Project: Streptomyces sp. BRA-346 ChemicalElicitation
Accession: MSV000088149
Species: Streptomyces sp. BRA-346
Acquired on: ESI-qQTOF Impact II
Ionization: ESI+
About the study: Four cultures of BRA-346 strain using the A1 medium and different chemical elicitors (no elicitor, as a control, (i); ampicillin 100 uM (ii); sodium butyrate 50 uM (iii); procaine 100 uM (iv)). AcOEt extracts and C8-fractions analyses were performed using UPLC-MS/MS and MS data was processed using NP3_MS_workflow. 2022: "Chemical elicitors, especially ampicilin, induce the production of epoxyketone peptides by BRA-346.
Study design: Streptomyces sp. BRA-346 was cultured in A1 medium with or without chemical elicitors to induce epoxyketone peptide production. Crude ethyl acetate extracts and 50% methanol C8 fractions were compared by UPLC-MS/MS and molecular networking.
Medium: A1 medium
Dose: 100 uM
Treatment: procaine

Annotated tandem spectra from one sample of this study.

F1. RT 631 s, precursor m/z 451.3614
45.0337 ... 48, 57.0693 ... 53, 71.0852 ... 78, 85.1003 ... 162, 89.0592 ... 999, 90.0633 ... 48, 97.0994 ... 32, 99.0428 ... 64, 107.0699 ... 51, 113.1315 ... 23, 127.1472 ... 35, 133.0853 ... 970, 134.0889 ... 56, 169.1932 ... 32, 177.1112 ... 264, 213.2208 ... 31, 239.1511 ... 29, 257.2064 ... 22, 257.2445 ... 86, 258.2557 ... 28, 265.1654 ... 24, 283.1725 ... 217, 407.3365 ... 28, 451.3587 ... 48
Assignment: The ion is C24H51O7+. Estimated probability 1.00.
Peak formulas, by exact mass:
  45.0337: C2H5O+
  57.0693: C4H9+
  71.0852: C5H11+
  85.1003: C6H13+
  99.0428: C5H7O2+
  107.0699: C4H11O3+
  283.1725: C12H27O7+
  451.3587: precursor

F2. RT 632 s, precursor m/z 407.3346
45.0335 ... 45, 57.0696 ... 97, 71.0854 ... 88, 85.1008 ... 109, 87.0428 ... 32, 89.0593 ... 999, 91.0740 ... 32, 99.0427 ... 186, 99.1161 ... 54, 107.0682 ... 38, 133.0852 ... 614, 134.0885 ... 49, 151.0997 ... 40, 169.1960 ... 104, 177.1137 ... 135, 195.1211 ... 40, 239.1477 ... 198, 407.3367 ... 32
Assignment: Neutral formula C22H46O6 ([M+H]+); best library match Laureth-5, SMILES CCCCCCCCCCCCOCCOCCOCCOCCOCCO. Chain isomers are possible. Compound class: Organic oxygen compounds / Organooxygen compounds.
Peak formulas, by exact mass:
  45.0335: C2H5O+
  57.0696: C4H9+
  71.0854: C5H11+
  85.1008: C6H13+
  99.1161: C7H15+
  195.1211: C8H19O5+
  239.1477: C10H23O6+
  407.3367: precursor

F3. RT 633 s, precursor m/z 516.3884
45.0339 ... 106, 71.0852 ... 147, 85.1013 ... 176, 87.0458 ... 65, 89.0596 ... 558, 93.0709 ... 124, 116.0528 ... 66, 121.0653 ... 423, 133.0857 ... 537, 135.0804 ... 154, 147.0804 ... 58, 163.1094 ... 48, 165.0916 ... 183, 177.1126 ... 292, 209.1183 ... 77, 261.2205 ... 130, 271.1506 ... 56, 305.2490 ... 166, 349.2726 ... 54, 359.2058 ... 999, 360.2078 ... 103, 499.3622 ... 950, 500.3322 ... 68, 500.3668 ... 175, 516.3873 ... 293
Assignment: Ion C28H54NO7+, likely [M+NH4]+ of C28H50O7; structure open. Estimated probability 0.99.
Ranked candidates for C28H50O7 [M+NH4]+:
  CCCCCCCCCCc1ccc(OCCOCCOCCOCCOCCOCCO)cc1: 20%
  something else: 80%
Peak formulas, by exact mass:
  45.0339: C2H5O+
  71.0852: C5H11+
  85.1013: C6H13+
  121.0653: C8H9O+
  135.0804: C9H11O+
  147.0804: C10H11O+
  165.0916: C10H13O2+
  261.2205: C18H29O+
  359.2058: C18H31O7+
  499.3622: C28H51O7+ (loss of NH3)
  516.3873: precursor

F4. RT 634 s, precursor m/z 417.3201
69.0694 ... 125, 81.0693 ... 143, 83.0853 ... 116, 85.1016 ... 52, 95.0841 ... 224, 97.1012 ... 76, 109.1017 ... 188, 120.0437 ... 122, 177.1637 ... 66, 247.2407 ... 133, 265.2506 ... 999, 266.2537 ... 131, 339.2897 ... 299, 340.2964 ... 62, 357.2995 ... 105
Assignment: Ion C23H45O6+, likely [M+H]+ of C23H44O6; structure open. Estimated probability 0.94.
Peak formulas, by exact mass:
  69.0694: C5H9+
  81.0693: C6H9+
  83.0853: C6H11+
  85.1016: C6H13+
  95.0841: C7H11+
  97.1012: C7H13+
  109.1017: C8H13+
  177.1637: C13H21+
  265.2506: C18H33O+
  339.2897: C21H39O3+ (loss of C2H6O3)
  357.2995: C21H41O4+ (loss of C2H4O2)

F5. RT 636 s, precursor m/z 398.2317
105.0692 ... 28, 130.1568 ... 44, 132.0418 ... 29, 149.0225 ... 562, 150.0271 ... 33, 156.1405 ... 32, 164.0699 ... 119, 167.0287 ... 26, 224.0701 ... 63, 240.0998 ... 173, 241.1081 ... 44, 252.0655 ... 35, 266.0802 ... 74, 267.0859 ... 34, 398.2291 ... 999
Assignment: Formula C24H31NO4, ion [M+H]+. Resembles Diethylamino hydroxybenzoyl hexyl benzoate (CCCCCCOC(=O)c1ccccc1C(=O)c1ccc(N(CC)CC)cc1O) but not peak for peak; possibly an isomer.
Peak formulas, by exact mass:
  149.0225: C8H5O3+
  164.0699: C9H10NO2+
  224.0701: C14H10NO2+
  240.0998: C15H14NO2+
  398.2291: precursor

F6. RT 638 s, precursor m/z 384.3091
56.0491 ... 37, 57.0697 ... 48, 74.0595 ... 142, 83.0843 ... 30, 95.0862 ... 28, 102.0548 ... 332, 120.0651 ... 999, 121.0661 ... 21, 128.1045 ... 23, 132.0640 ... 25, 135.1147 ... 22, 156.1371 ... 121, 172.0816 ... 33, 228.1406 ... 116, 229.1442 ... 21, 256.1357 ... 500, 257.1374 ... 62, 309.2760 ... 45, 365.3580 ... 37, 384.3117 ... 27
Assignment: The ion is C22H42NO4+. Likely class: Carboxylic acids and derivatives. Estimated probability 1.00.
Peak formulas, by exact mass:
  57.0697: C4H9+
  74.0595: C3H8NO+
  102.0548: C4H8NO2+
  120.0651: C4H10NO3+
  156.1371: C9H18NO+
  309.2760: C20H37O2+ (loss of C2H5NO2)
  384.3117: precursor

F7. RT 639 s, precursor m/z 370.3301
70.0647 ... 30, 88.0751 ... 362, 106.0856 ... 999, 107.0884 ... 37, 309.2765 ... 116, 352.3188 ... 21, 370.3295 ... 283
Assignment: Tentative: FA 18:1 amide of diethanolamine (C22H43NO3, [M+H]+). The chain is known only by its carbons and double bonds. Class: N-acyl amide.
Peak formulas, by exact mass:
  70.0647: C4H8N+
  88.0751: C4H10NO+
  106.0856: C4H12NO2+
  309.2765: C20H37O2+ (loss of C2H7NO)
  352.3188: C22H42NO2+ (loss of H2O)
  370.3295: precursor

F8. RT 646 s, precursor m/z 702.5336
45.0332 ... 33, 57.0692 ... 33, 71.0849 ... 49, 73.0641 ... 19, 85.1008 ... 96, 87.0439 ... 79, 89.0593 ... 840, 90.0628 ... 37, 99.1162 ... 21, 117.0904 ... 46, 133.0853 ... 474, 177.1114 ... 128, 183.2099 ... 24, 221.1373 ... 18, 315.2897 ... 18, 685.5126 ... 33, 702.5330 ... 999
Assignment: Ion C35H76NO12+, likely [M+NH4]+ of C35H72O12; structure open. Likely class: Organooxygen compounds. Estimated probability 0.94.
Ranked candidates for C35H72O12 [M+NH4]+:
  CCCCCCCCCCCCCOCCOCCOCCOCCOCCOCCOCCOCCOCCOCCOCCO: 30%
  CC(C)CCCCCCCCCCOCCOCCOCCOCCOCCOCCOCCOCCOCCOCCOCCO: 8%
  something else: 62%
Peak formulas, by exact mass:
  71.0849: C5H11+
  85.1008: C6H13+
  87.0439: C4H7O2+
  89.0593: C4H9O2+
  117.0904: C6H13O2+
  133.0853: C6H13O3+
  177.1114: C8H17O4+
  702.5330: precursor

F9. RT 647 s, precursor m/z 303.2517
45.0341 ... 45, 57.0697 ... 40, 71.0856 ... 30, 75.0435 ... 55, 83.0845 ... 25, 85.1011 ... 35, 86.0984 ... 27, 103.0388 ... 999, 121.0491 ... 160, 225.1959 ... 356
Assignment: Ion C17H35O4+, likely [M+H]+ of C17H34O4; structure open. Estimated probability 0.97.
Ranked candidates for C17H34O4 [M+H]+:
  CCCCCCCCCCCCCOC(=O)COCCO (in silico): 7%
  2-(2-tridecoxyethoxy)acetic acid, CCCCCCCCCCCCCOCCOCC(=O)O: 4%
  something else: 89%
Peak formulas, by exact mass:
  45.0341: C2H5O+
  57.0697: C4H9+
  75.0435: C3H7O2+
  103.0388: C4H7O3+
  121.0491: C4H9O4+

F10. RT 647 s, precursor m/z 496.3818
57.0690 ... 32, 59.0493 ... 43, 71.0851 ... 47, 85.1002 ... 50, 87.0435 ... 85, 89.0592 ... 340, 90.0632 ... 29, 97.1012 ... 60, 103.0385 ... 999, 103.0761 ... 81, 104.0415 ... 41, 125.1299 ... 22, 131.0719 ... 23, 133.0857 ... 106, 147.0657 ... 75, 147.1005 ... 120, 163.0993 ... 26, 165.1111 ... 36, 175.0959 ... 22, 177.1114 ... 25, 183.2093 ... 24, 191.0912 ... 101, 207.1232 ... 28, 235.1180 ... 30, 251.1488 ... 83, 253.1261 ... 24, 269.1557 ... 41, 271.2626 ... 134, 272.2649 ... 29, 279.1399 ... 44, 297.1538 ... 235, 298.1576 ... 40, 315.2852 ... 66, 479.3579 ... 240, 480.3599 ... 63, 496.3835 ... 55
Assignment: Ion C25H54NO8+, likely [M+NH4]+ of C25H50O8; structure open. Likely class: Carboxylic acids and derivatives. Estimated probability 0.97.
Ranked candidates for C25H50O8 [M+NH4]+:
  CCCCCCCCCCCCCOCCOCCOCCOCCOCCOCC(=O)O: 28%
  something else: 72%
Peak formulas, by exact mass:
  59.0493: C3H7O+
  71.0851: C5H11+
  85.1002: C6H13+
  87.0435: C4H7O2+
  89.0592: C4H9O2+
  97.1012: C7H13+
  103.0385: C4H7O3+
  103.0761: C5H11O2+
  133.0857: C6H13O3+
  147.0657: C6H11O4+
  147.1005: C7H15O3+
  191.0912: C8H15O5+
  251.1488: C11H23O6+
  271.2626: C17H35O2+
  297.1538: C12H25O8+
  479.3579: C25H51O8+ (loss of NH3)
  496.3835: precursor

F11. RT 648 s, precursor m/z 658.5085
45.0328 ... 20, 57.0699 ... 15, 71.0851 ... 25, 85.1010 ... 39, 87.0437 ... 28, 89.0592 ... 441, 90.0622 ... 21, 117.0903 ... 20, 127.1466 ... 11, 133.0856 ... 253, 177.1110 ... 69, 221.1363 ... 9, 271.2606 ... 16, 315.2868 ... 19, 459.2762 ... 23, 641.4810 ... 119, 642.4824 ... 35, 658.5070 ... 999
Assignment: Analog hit: Polidocanol | CCCCCCCCCCCCOCCOCCOCCOCCOCCOCCOCCOCCOCCO | [M+NH4]+ | delta +58.0419 | +C3H6O. Formula C33H68O11, [M+NH4]+. The link is tentative.
Peak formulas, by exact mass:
  45.0328: C2H5O+
  57.0699: C4H9+
  71.0851: C5H11+
  85.1010: C6H13+
  87.0437: C4H7O2+
  89.0592: C4H9O2+
  117.0903: C6H13O2+
  127.1466: C9H19+
  133.0856: C6H13O3+
  177.1110: C8H17O4+
  221.1363: C10H21O5+
  271.2606: C17H35O2+
  315.2868: C19H39O3+
  641.4810: C33H69O11+ (loss of NH3)
  658.5070: precursor

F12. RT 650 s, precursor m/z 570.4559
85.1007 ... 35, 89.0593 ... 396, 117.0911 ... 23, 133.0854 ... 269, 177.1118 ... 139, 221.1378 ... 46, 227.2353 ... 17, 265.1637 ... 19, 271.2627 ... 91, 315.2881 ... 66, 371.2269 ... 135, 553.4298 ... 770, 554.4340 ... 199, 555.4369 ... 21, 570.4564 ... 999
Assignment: Ion C29H64NO9+, likely [M+NH4]+ of C29H60O9; structure open. Likely class: Organooxygen compounds. Estimated probability 0.97.
Ranked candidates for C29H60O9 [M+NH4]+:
  CCCCCCCCCCCCCOCCOCCOCCOCCOCCOCCOCCOCCO: 33%
  CC(C)CCCCCCCCCCOCCOCCOCCOCCOCCOCCOCCOCCO: 7%
  something else: 60%
Peak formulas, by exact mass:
  85.1007: C6H13+
  89.0593: C4H9O2+
  133.0854: C6H13O3+
  177.1118: C8H17O4+
  221.1378: C10H21O5+
  271.2627: C17H35O2+
  371.2269: C16H35O9+
  553.4298: C29H61O9+ (loss of NH3)
  570.4564: precursor

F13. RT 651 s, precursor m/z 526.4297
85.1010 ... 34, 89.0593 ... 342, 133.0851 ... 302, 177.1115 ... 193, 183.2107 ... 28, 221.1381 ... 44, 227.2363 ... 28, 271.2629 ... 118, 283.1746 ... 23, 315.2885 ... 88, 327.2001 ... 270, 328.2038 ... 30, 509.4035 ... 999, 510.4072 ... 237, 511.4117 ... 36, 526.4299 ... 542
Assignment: Ion C27H60NO8+, likely [M+NH4]+ of C27H56O8; structure open. Likely class: Organooxygen compounds. Estimated probability 0.92.
Ranked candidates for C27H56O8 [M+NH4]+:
  CCCCCCCCCCCCCOCCOCCOCCOCCOCCOCCOCCO: 23%
  CC(C)CCCCCCCCCCOCCOCCOCCOCCOCCOCCOCCO: 16%
  something else: 61%
Peak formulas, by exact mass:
  271.2629: C17H35O2+
  327.2001: C14H31O8+
  509.4035: C27H57O8+ (loss of NH3)
  526.4299: precursor

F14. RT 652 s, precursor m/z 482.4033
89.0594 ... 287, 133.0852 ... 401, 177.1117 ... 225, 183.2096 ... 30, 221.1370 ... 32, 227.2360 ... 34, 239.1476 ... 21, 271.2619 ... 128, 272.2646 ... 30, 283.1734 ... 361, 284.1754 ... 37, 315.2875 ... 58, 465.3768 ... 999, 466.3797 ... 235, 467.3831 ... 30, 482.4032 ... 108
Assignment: Ion C25H56NO7+, likely [M+NH4]+ of C25H52O7; structure open. Likely class: Organooxygen compounds. Estimated probability 0.90.
Ranked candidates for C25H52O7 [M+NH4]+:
  CCCCCCCCCCCCCOCCOCCOCCOCCOCCOCCO: 33%
  CC(C)CCCCCCCCCCOCCOCCOCCOCCOCCOCCO: 15%
  something else: 52%
Peak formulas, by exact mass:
  283.1734: C12H27O7+
  465.3768: C25H53O7+ (loss of NH3)
  482.4032: precursor

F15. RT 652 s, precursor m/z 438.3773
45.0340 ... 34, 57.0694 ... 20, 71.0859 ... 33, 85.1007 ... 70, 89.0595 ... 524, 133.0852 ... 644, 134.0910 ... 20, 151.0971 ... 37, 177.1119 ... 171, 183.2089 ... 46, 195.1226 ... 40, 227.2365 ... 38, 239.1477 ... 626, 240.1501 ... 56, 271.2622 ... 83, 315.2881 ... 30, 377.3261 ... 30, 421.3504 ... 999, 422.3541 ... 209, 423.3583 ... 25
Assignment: Ion C23H52NO6+, likely [M+NH4]+ of C23H48O6; structure open. Likely class: Organooxygen compounds. Estimated probability 0.98.
Ranked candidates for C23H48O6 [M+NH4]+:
  2-[2-[2-[2-(2-tridecoxyethoxy)ethoxy]ethoxy]ethoxy]ethanol, CCCCCCCCCCCCCOCCOCCOCCOCCOCCO: 30%
  something else: 70%
Peak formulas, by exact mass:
  85.1007: C6H13+
  183.2089: C13H27+
  195.1226: C8H19O5+
  239.1477: C10H23O6+
  421.3504: C23H49O6+ (loss of NH3)

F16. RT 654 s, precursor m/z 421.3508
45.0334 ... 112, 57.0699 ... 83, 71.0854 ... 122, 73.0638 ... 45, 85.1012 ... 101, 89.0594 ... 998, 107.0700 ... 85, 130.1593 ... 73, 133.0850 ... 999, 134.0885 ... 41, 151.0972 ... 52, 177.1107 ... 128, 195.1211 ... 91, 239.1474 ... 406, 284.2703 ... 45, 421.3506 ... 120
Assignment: Ion C23H49O6+, likely [M+H]+ of C23H48O6; structure open. Likely class: Organooxygen compounds. Estimated probability 0.93.
Ranked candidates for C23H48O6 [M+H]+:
  2-[2-[2-[2-(2-tridecoxyethoxy)ethoxy]ethoxy]ethoxy]ethanol, CCCCCCCCCCCCCOCCOCCOCCOCCOCCO: 46%
  CC(C)CC(C)CC(C)CC(C)COCCOCCOCCOCCOCCO: 4%
  CC(C)CC(C)CCCC(C)CCOCCOCCOCCOCCOCCO: 3%
  something else: 47%
Peak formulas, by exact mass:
  45.0334: C2H5O+
  57.0699: C4H9+
  71.0854: C5H11+
  73.0638: C4H9O+
  85.1012: C6H13+
  107.0700: C4H11O3+
  151.0972: C6H15O4+
  195.1211: C8H19O5+
  239.1474: C10H23O6+
  421.3506: precursor

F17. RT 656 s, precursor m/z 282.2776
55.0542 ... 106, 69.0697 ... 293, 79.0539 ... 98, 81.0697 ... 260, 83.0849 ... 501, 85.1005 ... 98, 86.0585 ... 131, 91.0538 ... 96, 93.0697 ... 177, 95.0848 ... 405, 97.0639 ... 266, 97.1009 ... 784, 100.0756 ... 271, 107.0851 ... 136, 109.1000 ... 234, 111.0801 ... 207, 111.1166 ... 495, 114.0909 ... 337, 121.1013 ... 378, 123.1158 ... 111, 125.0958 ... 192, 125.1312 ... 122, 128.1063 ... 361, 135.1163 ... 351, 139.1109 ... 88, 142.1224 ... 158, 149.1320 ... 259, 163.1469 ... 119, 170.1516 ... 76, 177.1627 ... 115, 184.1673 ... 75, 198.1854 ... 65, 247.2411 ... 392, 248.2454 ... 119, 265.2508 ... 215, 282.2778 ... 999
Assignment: FA 18:1 amide, C18H35NO, [M+H]+ (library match). Belongs to fatty acid amide.
Peak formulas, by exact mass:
  55.0542: C4H7+
  69.0697: C5H9+
  79.0539: C6H7+
  81.0697: C6H9+
  83.0849: C6H11+
  85.1005: C6H13+
  93.0697: C7H9+
  95.0848: C7H11+
  97.0639: C6H9O+
  97.1009: C7H13+
  100.0756: C5H10NO+
  107.0851: C8H11+
  109.1000: C8H13+
  111.0801: C7H11O+
  111.1166: C8H15+
  114.0909: C6H12NO+
  121.1013: C9H13+
  123.1158: C9H15+
  125.0958: C8H13O+
  125.1312: C9H17+
  128.1063: C7H14NO+
  135.1163: C10H15+
  139.1109: C9H15O+
  142.1224: C8H16NO+
  149.1320: C11H17+
  247.2411: C18H31+ (loss of H2O + NH3)
  265.2508: C18H33O+ (loss of NH3)
  282.2778: precursor

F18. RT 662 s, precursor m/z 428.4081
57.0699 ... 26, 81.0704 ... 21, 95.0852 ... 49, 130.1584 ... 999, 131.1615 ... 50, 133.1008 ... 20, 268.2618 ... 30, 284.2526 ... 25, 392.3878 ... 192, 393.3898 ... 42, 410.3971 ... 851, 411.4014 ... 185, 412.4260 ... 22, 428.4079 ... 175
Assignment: Ion C26H54NO3+, likely [M+H]+ of C26H53NO3; structure open. Likely class: Fatty Acyls. Estimated probability 0.99.
Ranked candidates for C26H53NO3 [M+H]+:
  9,10-dihydroxy-N-octyloctadecanamide, CCCCCCCCNC(=O)CCCCCCCC(O)C(O)CCCCCCCC: 30%
  something else: 70%
Peak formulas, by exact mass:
  95.0852: C7H11+
  130.1584: C8H20N+
  392.3878: C26H50NO+ (loss of 2 H2O)
  410.3971: C26H52NO2+ (loss of H2O)
  428.4079: precursor
